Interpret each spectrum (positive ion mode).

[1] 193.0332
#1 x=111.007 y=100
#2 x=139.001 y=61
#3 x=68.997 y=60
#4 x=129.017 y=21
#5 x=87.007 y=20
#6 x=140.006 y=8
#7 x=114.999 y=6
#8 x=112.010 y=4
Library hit: Citric acid; C6H8O7; [M+H]+; O=C(O)CC(O)(CC(=O)O)C(=O)O. Eluted at 0.3 min.
Peak formulas, by exact mass: 68.997: C3HO2+; 87.007: C3H3O3+; 111.007: C5H3O3+ loss of CH6O4; 129.017: C5H5O4+ loss of CH2O2 + H2O

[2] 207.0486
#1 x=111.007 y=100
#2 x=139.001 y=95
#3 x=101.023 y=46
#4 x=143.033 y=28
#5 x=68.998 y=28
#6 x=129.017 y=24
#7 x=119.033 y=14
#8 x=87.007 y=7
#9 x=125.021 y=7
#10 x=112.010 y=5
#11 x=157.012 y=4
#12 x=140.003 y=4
C7H11O7+; most likely C7H10O7 as [M+H]+. No structure assigned. Estimated probability 1.00. Eluted at 0.4 min.
Peak formulas, by exact mass: 87.007: C3H3O3+; 101.023: C4H5O3+; 111.007: C5H3O3+ loss of C2H8O4; 119.033: C4H7O4+ loss of C3H4O3; 129.017: C5H5O4+ loss of C2H6O3; 143.033: C6H7O4+ loss of CH2O2 + H2O; 157.012: C6H5O5+ loss of CH6O2
Structure candidates for C7H10O7 [M+H]+, most likely first: 2-hydroxy-2-(2-methoxy-2-oxoethyl)butanedioic acid, COC(=O)CC(O)(CC(=O)O)C(=O)O 37%; 3-Hydroxy-3-(methoxycarbonyl)pentanedioic acid, COC(=O)C(O)(CC(=O)O)CC(=O)O 6%; not listed 57%

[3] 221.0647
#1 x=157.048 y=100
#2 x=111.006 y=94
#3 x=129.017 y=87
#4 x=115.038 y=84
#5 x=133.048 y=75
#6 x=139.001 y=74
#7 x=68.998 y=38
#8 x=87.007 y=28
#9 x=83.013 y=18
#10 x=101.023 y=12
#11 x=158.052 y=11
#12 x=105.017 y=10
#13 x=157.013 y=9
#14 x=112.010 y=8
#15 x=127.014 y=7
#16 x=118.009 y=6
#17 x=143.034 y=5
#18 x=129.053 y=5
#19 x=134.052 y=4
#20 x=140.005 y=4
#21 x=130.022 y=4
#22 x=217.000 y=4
C8H13O7+; most likely C8H12O7 as [M+H]+. No structure assigned. Class: Carboxylic acids and derivatives. Estimated probability 0.97. Eluted at 0.8 min.
Peak formulas, by exact mass: 83.013: C4H3O2+; 87.007: C3H3O3+; 101.023: C4H5O3+; 105.017: C3H5O4+; 111.006: C5H3O3+; 115.038: C5H7O3+; 129.017: C5H5O4+ loss of C3H8O3; 129.053: C6H9O3+ loss of C2H4O4; 133.048: C5H9O4+ loss of C3H4O3; 143.034: C6H7O4+ loss of C2H6O3; 157.013: C6H5O5+ loss of C2H8O2; 157.048: C7H9O4+ loss of CH2O2 + H2O
Structure candidates for C8H12O7 [M+H]+, most likely first: 2-(2-ethoxy-2-oxoethyl)-2-hydroxybutanedioic acid, CCOC(=O)CC(O)(CC(=O)O)C(=O)O 40%; Citronensauredimethylester, COC(=O)CC(O)(CC(=O)OC)C(=O)O 4%; 3-ethoxycarbonyl-3-hydroxypentanedioic acid, CCOC(=O)C(O)(CC(=O)O)CC(=O)O 3%; not listed 53%

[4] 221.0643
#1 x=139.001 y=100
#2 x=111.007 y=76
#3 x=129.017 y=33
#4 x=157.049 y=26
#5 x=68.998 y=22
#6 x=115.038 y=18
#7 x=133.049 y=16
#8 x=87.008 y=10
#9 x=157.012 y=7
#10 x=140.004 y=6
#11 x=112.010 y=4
C8H13O7+; most likely C8H12O7 as [M+H]+. No structure assigned. Estimated probability 1.00. Eluted at 0.9 min.
Peak formulas, by exact mass: 68.998: C3HO2+; 87.008: C3H3O3+; 111.007: C5H3O3+; 115.038: C5H7O3+; 129.017: C5H5O4+ loss of C3H8O3; 133.049: C5H9O4+ loss of C3H4O3; 157.012: C6H5O5+ loss of C2H8O2; 157.049: C7H9O4+ loss of CH2O2 + H2O
Structure candidates for C8H12O7 [M+H]+, most likely first: 2-(2-ethoxy-2-oxoethyl)-2-hydroxybutanedioic acid, CCOC(=O)CC(O)(CC(=O)O)C(=O)O 40%; Citronensauredimethylester, COC(=O)CC(O)(CC(=O)OC)C(=O)O 4%; 3-ethoxycarbonyl-3-hydroxypentanedioic acid, CCOC(=O)C(O)(CC(=O)O)CC(=O)O 3%; not listed 53%

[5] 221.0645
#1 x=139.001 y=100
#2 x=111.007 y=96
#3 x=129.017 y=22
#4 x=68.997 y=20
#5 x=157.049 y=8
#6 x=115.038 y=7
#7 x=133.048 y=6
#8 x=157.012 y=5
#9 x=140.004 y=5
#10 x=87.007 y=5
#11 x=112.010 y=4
C8H13O7+; most likely C8H12O7 as [M+H]+. No structure assigned. Estimated probability 1.00. Eluted at 0.9 min.
Peak formulas, by exact mass: 68.997: C3HO2+; 87.007: C3H3O3+; 111.007: C5H3O3+; 115.038: C5H7O3+; 129.017: C5H5O4+ loss of C3H8O3; 133.048: C5H9O4+ loss of C3H4O3; 157.012: C6H5O5+ loss of C2H8O2; 157.049: C7H9O4+ loss of CH2O2 + H2O
Structure candidates for C8H12O7 [M+H]+, most likely first: 2-(2-ethoxy-2-oxoethyl)-2-hydroxybutanedioic acid, CCOC(=O)CC(O)(CC(=O)O)C(=O)O 40%; Citronensauredimethylester, COC(=O)CC(O)(CC(=O)OC)C(=O)O 4%; 3-ethoxycarbonyl-3-hydroxypentanedioic acid, CCOC(=O)C(O)(CC(=O)O)CC(=O)O 3%; not listed 53%

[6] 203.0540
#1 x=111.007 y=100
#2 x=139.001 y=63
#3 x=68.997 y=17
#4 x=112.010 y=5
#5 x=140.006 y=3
C8H11O6+; most likely C8H10O6 as [M+H]+. No structure assigned. Class: Carboxylic acids and derivatives. Estimated probability 0.90. Eluted at 0.9 min.
Peak formulas, by exact mass: 68.997: C3HO2+; 111.007: C5H3O3+ loss of C3H8O3
Structure candidates for C8H10O6 [M+H]+, most likely first: Ethyl aconitate, CCOC(=O)C=C(CC(=O)O)C(=O)O 30%; 3-ethoxycarbonylpent-2-enedioic acid, CCOC(=O)C(=CC(=O)O)CC(=O)O 22%; 2-(3-ethoxy-3-oxopropylidene)propanedioic acid, CCOC(=O)CC=C(C(=O)O)C(=O)O 5%; not listed 43%

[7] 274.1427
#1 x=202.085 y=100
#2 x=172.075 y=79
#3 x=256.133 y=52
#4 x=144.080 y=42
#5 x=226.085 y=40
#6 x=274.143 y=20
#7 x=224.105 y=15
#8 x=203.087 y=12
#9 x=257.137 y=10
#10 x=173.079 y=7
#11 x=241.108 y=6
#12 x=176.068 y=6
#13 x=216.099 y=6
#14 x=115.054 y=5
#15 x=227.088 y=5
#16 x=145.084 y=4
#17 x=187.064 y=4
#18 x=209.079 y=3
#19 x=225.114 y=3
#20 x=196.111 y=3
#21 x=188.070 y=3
C16H20NO3+; most likely C16H19NO3 as [M+H]+. No structure assigned. Estimated probability 0.93. Eluted at 3.3 min.
Peak formulas, by exact mass: 115.054: C9H7+; 144.080: C10H10N+; 172.075: C11H10NO+; 202.085: C12H12NO2+ loss of C4H8O; 216.099: C13H14NO2+ loss of C3H6O; 224.105: C15H14NO+ loss of CH6O2; 226.085: C14H12NO2+ loss of C2H8O; 274.143: C16H20NO3+ (precursor)
Structure candidates, most likely first: COc1c(CC2OC2(C)C)c(=O)n(C)c2ccccc12 as [M+H]+ 14%; Edulinine, COc1c(CC(O)C(C)(C)O)c(=O)n(C)c2ccccc12 as [M+H-H2O]+ 11%; Orijanone, COc1c(CC(=O)C(C)C)c(=O)n(C)c2ccccc12 as [M+H]+ 11%; COc1c2c(nc3c(C)cccc13)OC(C(C)(C)O)C2 as [M+H]+ (in silico) 6%; not listed 58%

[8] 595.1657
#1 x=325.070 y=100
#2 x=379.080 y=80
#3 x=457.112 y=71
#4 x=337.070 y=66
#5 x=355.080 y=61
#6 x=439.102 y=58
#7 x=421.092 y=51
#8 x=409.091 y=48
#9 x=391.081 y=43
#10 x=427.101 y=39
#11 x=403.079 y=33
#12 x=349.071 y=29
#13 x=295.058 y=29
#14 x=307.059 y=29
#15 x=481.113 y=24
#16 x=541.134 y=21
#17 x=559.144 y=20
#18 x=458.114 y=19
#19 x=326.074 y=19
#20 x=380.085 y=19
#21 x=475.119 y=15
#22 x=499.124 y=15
[M+H]+, C27H30O15, O=c1cc(-c2ccc(O)cc2)oc2c(C3OC(CO)C(O)C(O)C3O)c(O)c(C3OC(CO)C(O)C(O)C3O)c(O)c12, Vicenin 2 [level 2] Could also be 5,7-dihydroxy-3-(4-hydroxyphenyl)-6,8-bis[3,4,5-trihydroxy-6-(hydroxymethyl)oxan-2-yl]chromen-4-one (O=c1c(-c2ccc(O)cc2)coc2c(C3OC(CO)C(O)C(O)C3O)c(O)c(C3OC(CO)C(O)C(O)C3O)c(O)c12). Eluted at 3.4 min.
Peak formulas, by exact mass: 295.058: C17H11O5+; 307.059: C18H11O5+; 325.070: C18H13O6+; 337.070: C19H13O6+; 355.080: C19H15O7+; 427.101: C22H19O9+; 457.112: C23H21O10+; 481.113: C18H25O15+

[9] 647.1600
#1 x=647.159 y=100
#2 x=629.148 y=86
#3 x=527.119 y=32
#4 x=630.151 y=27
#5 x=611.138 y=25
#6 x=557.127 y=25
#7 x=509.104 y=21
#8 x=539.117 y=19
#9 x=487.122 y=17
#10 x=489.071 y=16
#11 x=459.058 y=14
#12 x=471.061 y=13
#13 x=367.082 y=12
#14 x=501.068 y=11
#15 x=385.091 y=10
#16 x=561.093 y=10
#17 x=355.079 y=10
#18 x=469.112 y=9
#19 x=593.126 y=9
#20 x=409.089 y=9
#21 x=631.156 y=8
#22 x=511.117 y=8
C23H28FN6O15+ fits the precursor and fragments; [M+H]+ of C23H27FN6O15. Structure not assigned. Eluted at 3.5 min.
Peak formulas, by exact mass: 539.117: C16H23N6O15+; 557.127: C22H24FN3O13+•; 593.126: C23H22FN6O12+ loss of 3 H2O; 611.138: C23H24FN6O13+ loss of 2 H2O; 629.148: C23H26FN6O14+ loss of H2O; 647.159: C23H28FN6O15+ (precursor)

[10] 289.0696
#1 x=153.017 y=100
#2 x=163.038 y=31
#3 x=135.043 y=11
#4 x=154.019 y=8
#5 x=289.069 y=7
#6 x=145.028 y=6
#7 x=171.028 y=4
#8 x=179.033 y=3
Level 2: Eriodictyol | C15H12O6 | [M+H]+ | O1c2cc(O)cc(O)c2C(=O)CC1c1ccc(O)c(O)c1 Could also be O=C1c2cc(O)cc(O)c2OCC1c1ccc(O)c(O)c1. Eluted at 3.7 min.
Peak formulas, by exact mass: 135.043: C8H7O2+; 145.028: C9H5O2+; 153.017: C7H5O4+; 163.038: C9H7O3+; 179.033: C9H7O4+; 289.069: C15H13O6+ (precursor)

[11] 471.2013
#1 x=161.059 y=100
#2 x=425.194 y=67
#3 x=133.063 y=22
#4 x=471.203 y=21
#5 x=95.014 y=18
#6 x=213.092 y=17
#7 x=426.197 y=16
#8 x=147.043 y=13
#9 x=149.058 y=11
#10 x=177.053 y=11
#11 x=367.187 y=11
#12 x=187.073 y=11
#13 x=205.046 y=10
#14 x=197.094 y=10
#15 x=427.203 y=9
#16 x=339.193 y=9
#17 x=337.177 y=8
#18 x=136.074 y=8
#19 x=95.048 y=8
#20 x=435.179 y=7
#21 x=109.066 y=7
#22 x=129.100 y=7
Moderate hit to Limonin, CC1(C)OC2CC(=O)OCC23C1CC(=O)C1(C)C3CCC2(C)C(c3ccoc3)OC(=O)C3OC321; C26H30O8 as [M+H]+. The formula is firmer than the structure. Eluted at 3.8 min.
Peak formulas, by exact mass: 95.048: C6H7O+; 133.063: C9H9O+; 149.058: C9H9O2+; 161.059: C10H9O2+; 197.094: C14H13O+; 337.177: C22H25O3+; 339.193: C22H27O3+; 367.187: C23H27O4+; 425.194: C25H29O6+ loss of CH2O2; 435.179: C26H27O6+ loss of 2 H2O; 471.203: C26H31O8+ (precursor)

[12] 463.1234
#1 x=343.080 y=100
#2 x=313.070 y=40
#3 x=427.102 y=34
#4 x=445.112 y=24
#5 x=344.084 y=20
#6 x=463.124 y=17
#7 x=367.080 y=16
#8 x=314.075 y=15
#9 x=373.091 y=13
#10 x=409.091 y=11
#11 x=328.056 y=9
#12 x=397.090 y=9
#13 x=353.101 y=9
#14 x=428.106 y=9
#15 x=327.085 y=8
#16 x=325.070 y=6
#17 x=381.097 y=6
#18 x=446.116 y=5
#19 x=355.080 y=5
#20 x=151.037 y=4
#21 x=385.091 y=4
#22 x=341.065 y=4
Level 3: C22H22O11 | [M+H]+ | Scoparin or isomer | COc1cc(-c2cc(=O)c3c(O)cc(O)c(C4OC(CO)C(O)C(O)C4O)c3o2)ccc1O Alternative with the same formula: Isoscoparin (COc1cc(-c2cc(=O)c3c(O)c(C4OC(CO)C(O)C(O)C4O)c(O)cc3o2)ccc1O). Eluted at 3.9 min.
Peak formulas, by exact mass: 313.070: C17H13O6+; 325.070: C18H13O6+; 343.080: C18H15O7+; 353.101: C20H17O6+; 355.080: C19H15O7+; 367.080: C20H15O7+ loss of C2H8O4; 373.091: C19H17O8+ loss of C3H6O3; 385.091: C20H17O8+ loss of C2H6O3; 397.090: C21H17O8+ loss of CH6O3; 409.091: C22H17O8+ loss of 3 H2O; 445.112: C22H21O10+ loss of H2O; 463.124: C22H23O11+ (precursor)

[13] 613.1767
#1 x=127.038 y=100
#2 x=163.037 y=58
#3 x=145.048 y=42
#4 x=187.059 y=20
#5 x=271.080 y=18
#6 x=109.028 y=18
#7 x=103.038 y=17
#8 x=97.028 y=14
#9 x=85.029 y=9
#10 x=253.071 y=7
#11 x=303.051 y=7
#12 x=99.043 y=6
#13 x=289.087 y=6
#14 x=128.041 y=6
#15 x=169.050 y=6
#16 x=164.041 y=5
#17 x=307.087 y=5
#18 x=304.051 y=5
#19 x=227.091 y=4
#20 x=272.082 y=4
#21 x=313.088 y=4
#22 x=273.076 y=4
Ion formula C27H33O16+; adduct and structure open. Estimated probability 0.97. Eluted at 4.0 min.
Peak formulas, by exact mass: 85.029: C4H5O2+; 97.028: C5H5O2+; 99.043: C5H7O2+; 103.038: C4H7O3+; 109.028: C6H5O2+; 127.038: C6H7O3+; 145.048: C6H9O4+; 163.037: C9H7O3+; 187.059: C8H11O5+; 271.080: C12H15O7+; 307.087: C8H19O12+

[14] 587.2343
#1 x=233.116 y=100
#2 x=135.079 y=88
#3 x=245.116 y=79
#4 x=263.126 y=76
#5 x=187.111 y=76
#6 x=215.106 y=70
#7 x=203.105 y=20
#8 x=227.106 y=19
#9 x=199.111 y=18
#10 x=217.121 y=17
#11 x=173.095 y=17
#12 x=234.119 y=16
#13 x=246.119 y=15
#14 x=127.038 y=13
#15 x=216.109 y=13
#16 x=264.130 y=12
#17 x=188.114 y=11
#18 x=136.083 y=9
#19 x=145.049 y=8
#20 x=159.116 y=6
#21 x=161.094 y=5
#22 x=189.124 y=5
Ion formula C27H39O14+; adduct and structure open. Estimated probability 0.99. Eluted at 4.0 min.
Peak formulas, by exact mass: 127.038: C6H7O3+; 135.079: C9H11O+; 145.049: C6H9O4+; 159.116: C12H15+; 161.094: C11H13O+; 173.095: C12H13O+; 187.111: C13H15O+; 199.111: C14H15O+; 203.105: C13H15O2+; 215.106: C14H15O2+; 217.121: C14H17O2+; 227.106: C15H15O2+; 233.116: C14H17O3+; 245.116: C15H17O3+; 263.126: C15H19O4+

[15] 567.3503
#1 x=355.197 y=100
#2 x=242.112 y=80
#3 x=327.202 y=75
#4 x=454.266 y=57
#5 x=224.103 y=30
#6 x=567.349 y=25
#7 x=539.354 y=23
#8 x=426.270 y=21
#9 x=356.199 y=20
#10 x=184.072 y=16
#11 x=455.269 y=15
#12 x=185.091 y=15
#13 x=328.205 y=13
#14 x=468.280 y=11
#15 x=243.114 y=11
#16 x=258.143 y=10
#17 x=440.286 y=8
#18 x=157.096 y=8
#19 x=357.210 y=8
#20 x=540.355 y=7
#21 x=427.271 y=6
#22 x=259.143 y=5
C27H47N6O7+; most likely C27H46N6O7 as [M+H]+. No structure assigned. Class: Carboxylic acids and derivatives. Estimated probability 1.00. Eluted at 4.7 min.
Peak formulas, by exact mass: 157.096: C7H13N2O2+; 185.091: C8H13N2O3+; 242.112: C10H16N3O4+; 258.143: C11H20N3O4+; 259.143: C15H19N2O2+; 357.210: C16H29N4O5+; 454.266: C26H36N3O4+; 468.280: C22H38N5O6+ loss of C5H9NO; 539.354: C26H47N6O6+ loss of CO; 567.349: C27H47N6O7+ (precursor)
Structure candidates for C27H46N6O7 [M+H]+, most likely first: Cyclo(glycylleucylvalylleucylprolylseryl), CC(C)CC1N=C(O)C(C(C)C)N=C(O)C(CC(C)C)N=C(O)CN=C(O)C(CO)N=C(O)C2CCCN2C1=O 9%; CCC(C)C1NC(=O)CNC(=O)C(CO)NC(=O)C2CCCN2C(=O)C(C(C)CC)NC(=O)C(C(C)C)NC1=O (in silico) 6%; not listed 85%

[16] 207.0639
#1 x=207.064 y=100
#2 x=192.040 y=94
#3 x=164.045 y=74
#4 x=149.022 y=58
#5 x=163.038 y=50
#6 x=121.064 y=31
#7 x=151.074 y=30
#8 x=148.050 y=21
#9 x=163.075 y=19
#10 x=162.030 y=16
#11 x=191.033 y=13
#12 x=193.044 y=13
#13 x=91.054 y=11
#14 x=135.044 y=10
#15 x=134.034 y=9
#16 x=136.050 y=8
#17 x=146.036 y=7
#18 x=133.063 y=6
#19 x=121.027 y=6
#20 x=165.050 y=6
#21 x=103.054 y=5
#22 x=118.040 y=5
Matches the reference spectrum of Citropten. Formula C11H10O4, ion [M+H]+, structure COc1cc(OC)c2ccc(=O)oc2c1. Eluted at 5.1 min.
Peak formulas, by exact mass: 103.054: C8H7+; 121.027: C7H5O2+ loss of C4H6O2; 121.064: C8H9O+ loss of C3H2O3; 133.063: C9H9O+ loss of C2H2O3; 135.044: C8H7O2+ loss of C3H4O2; 148.050: C9H8O2+•; 149.022: C8H5O3+ loss of C3H6O; 151.074: C9H11O2+ loss of C2O2; 162.030: C9H6O3+•; 163.038: C9H7O3+ loss of C2H4O; 163.075: C10H11O2+ loss of CO2; 164.045: C9H8O3+•; 191.033: C10H7O4+ loss of CH4; 192.040: C10H8O4+•; 207.064: C11H11O4+ (precursor)

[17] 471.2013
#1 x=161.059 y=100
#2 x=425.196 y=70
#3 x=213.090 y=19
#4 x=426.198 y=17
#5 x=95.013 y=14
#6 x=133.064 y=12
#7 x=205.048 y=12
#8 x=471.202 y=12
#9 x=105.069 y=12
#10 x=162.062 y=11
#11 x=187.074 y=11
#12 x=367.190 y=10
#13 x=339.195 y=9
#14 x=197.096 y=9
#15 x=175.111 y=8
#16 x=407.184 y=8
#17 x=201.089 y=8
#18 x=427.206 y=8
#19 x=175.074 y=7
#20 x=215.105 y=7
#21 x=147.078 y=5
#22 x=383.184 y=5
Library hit: Limonin; C26H30O8; [M+H]+; CC1(C)OC2CC(=O)OCC23C1CC(=O)C1(C)C3CCC2(C)C(c3ccoc3)OC(=O)C3OC321. Eluted at 5.5 min.
Peak formulas, by exact mass: 95.013: C5H3O2+; 105.069: C8H9+; 133.064: C9H9O+; 161.059: C10H9O2+; 175.074: C11H11O2+; 187.074: C12H11O2+; 197.096: C14H13O+; 201.089: C13H13O2+; 205.048: C11H9O4+; 213.090: C14H13O2+; 215.105: C14H15O2+; 339.195: C22H27O3+; 383.184: C23H27O5+ loss of C3H4O3; 407.184: C25H27O5+ loss of CH2O2 + H2O; 425.196: C25H29O6+ loss of CH2O2; 427.206: C25H31O6+ loss of CO2; 471.202: C26H31O8+ (precursor)

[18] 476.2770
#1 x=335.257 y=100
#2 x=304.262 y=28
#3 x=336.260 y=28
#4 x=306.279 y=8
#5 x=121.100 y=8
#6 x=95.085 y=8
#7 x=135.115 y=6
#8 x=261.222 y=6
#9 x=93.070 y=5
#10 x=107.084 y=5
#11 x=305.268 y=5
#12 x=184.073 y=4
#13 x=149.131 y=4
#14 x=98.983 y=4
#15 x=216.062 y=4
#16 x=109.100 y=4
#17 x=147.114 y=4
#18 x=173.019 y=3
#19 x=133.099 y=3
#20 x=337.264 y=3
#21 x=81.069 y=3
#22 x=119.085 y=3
LPE 18:3, C23H42NO7P, [M+H]+; lysophosphatidylethanolamine by its class-specific fragments. Double-bond position and branching are not determined. Eluted at 6.5 min.
Peak formulas, by exact mass: 93.070: C7H9+; 95.085: C7H11+; 98.983: H4O4P+; 107.084: C8H11+; 121.100: C9H13+; 149.131: C11H17+; 216.062: C5H15NO6P+; 304.262: C20H34NO+; 335.257: C21H35O3+

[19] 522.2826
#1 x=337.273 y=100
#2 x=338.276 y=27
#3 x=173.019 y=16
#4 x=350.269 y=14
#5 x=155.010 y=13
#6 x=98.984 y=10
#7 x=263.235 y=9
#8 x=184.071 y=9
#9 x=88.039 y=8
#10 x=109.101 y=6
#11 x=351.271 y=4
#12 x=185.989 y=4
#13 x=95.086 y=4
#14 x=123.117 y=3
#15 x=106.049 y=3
Ion formula C24H45NO9P+; adduct and structure open. Class: Glycerophospholipids. Estimated probability 1.00. Eluted at 6.7 min.
Peak formulas, by exact mass: 88.039: C3H6NO2+; 98.984: H4O4P+; 109.101: C8H13+; 173.019: C3H10O6P+; 184.071: C5H15NO4P+; 263.235: C18H31O+; 337.273: C21H37O3+

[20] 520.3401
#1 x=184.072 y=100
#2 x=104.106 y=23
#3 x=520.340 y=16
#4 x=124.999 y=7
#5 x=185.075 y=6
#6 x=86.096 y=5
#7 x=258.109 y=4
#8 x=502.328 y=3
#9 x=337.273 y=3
[M+H]+ of LPC 18:2, C26H50NO7P (rule-based lipid annotation). The chain is known only by its carbons and double bonds. Eluted at 6.8 min.
Peak formulas, by exact mass: 86.096: C5H12N+; 104.106: C5H14NO+; 124.999: C2H6O4P+; 184.072: C5H15NO4P+; 520.340: C26H51NO7P+ (precursor)

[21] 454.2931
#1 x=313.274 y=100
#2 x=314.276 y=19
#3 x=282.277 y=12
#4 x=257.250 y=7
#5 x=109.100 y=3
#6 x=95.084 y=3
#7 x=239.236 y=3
LPE 16:0, C21H44NO7P, [M+H]+; lysophosphatidylethanolamine by its class-specific fragments. Eluted at 6.9 min.
Peak formulas, by exact mass: 282.277: C18H36NO+

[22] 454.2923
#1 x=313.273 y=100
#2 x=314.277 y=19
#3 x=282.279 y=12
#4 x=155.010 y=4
[M+H]+ of LPE 16:0, C21H44NO7P (rule-based lipid annotation). Eluted at 7.0 min.
Peak formulas, by exact mass: 282.279: C18H36NO+; 313.273: C19H37O3+

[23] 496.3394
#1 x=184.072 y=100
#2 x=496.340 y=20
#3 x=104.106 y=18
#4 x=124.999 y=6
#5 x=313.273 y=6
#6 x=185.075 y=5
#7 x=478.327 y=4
Lipid: LPC 16:0 (C24H50NO7P, [M+H]+). The spectrum gives chain length, not branching or attachment site. Eluted at 7.0 min.
Peak formulas, by exact mass: 104.106: C5H14NO+; 124.999: C2H6O4P+; 184.072: C5H15NO4P+; 313.273: C19H37O3+; 478.327: C24H49NO6P+ loss of H2O; 496.340: C24H51NO7P+ (precursor)

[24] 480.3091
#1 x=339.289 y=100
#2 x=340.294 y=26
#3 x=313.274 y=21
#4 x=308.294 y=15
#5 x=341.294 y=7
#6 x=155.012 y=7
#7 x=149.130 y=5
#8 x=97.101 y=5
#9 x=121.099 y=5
Lipid: LPE 18:1 (C23H46NO7P, [M+H]+). Eluted at 7.1 min.
Peak formulas, by exact mass: 97.101: C7H13+; 308.294: C20H38NO+; 313.274: C22H35N+•; 339.289: C21H39O3+

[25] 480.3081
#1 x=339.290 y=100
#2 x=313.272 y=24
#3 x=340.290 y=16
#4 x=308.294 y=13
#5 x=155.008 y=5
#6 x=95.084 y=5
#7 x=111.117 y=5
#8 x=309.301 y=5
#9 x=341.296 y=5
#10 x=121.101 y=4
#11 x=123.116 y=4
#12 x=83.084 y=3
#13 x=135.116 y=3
Lipid: LPE 18:1 (C23H46NO7P, [M+H]+). Eluted at 7.1 min.
Peak formulas, by exact mass: 95.084: C7H11+; 111.117: C8H15+; 121.101: C9H13+; 123.116: C9H15+; 308.294: C20H38NO+; 313.272: C19H37O3+

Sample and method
Source given for the study: food metagenome
Instrument: maXis
Preparation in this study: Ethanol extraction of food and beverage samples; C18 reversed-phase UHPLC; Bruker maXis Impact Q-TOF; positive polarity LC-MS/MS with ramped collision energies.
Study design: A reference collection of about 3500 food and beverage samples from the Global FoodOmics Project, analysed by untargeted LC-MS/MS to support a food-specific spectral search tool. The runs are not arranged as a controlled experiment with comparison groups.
Sample metadata: material: food and beverage; extract: ethanol; method: C18 RP-UHPLC, Bruker maXis Impact Q-TOF, positive mode LC-MS/MS
Title: Global Foodomics dataset 3500
